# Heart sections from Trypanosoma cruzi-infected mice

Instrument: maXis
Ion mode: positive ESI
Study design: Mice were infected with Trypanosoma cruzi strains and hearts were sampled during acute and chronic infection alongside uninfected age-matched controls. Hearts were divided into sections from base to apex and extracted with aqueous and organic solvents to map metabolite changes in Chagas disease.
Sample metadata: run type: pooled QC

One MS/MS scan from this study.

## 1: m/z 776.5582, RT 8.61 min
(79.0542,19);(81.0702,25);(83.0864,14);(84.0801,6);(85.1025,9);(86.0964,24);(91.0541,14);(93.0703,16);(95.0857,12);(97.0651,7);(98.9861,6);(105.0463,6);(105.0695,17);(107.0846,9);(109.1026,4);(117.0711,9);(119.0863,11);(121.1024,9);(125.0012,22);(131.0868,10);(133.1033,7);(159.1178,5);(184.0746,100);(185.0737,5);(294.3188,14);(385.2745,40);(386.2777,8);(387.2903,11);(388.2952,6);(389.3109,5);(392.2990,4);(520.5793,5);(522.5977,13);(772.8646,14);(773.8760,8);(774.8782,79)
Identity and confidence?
Ion formula C45H79NO7P+; adduct and structure open. Class: Glycerophospholipids.
Assigned peaks: 520.5793 = C36H74N+; 388.2952 = C21H43NO3P+; 387.2903 = C25H39O3+; 294.3188 = C20H40N+; 159.1178 = C12H15+; 133.1033 = C10H13+; 131.0868 = C10H11+; 121.1024 = C9H13+; 119.0863 = C9H11+; 117.0711 = C9H9+; 109.1026 = C8H13+; 107.0846 = C8H11+; 105.0695 = C8H9+; 98.9861 = H4O4P+; 97.0651 = C6H9O+; 95.0857 = C7H11+; 93.0703 = C7H9+; 91.0541 = C7H7+; 86.0964 = C5H12N+; 85.1025 = C6H13+; 84.0801 = C5H10N+; 83.0864 = C6H11+; 81.0702 = C6H9+; 79.0542 = C6H7+
